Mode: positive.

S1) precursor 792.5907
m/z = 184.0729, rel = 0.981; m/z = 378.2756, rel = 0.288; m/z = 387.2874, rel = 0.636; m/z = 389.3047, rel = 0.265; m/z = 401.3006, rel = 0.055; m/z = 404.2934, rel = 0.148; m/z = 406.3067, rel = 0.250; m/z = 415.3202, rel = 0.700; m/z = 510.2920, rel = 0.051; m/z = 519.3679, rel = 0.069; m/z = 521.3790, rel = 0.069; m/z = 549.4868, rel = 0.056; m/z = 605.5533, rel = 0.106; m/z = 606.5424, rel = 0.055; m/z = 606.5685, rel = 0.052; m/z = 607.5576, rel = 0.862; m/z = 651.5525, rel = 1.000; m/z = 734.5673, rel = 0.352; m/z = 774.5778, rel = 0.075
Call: Lipid: PC O-38:6 (C46H82NO7P, [M+H]+). Sum composition; the individual chains are not resolved. It comes off at 445 s.
Annotated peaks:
184.0729: C5H15NO4P+
378.2756: C19H41NO4P+
387.2874: C25H39O3+
389.3047: C25H41O3+
406.3067: C21H45NO4P+
415.3202: C27H43O3+
549.4868: C35H65O4+
606.5424: C38H72NO4+
774.5778: C46H81NO6P+

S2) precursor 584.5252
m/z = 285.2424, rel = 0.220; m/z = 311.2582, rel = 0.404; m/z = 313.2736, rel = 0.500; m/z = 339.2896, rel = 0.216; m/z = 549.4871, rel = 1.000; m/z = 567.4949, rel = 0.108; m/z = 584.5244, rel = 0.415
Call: DG 32:1, C35H66O5, [M+NH4]+; diacylglycerol by its class-specific fragments. Only the total of carbons and double bonds is known. It comes off at 444 s.
Annotated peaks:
285.2424: C17H33O3+
311.2582: C19H35O3+
313.2736: C19H37O3+
339.2896: C21H39O3+
549.4871: C35H65O4+
567.4949: C35H67O5+
584.5244: C35H70NO5+ precursor

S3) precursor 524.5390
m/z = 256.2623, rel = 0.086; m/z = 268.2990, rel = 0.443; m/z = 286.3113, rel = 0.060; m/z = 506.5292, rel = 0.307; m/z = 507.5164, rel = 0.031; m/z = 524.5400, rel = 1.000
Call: Ion C34H70NO2+, likely [M+H]+ of C34H69NO2; structure open. Estimated probability 0.99. It comes off at 446 s.
Annotated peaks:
256.2623: C16H34NO+
268.2990: C18H38N+
286.3113: C18H40NO+
506.5292: C34H68NO+
524.5400: C34H70NO2+ precursor
Possible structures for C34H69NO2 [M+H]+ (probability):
N-[(2S,3R)-3-hydroxyoctadecan-2-yl]hexadecanamide, CCCCCCCCCCCCCCCC(=O)NC(C)C(O)CCCCCCCCCCCCCCC, p=0.30
other, p=0.70

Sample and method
Sample origin: Mus musculus
Genotype: wild type
Material: macrophages
Method: QTOF positive mode
Dataset: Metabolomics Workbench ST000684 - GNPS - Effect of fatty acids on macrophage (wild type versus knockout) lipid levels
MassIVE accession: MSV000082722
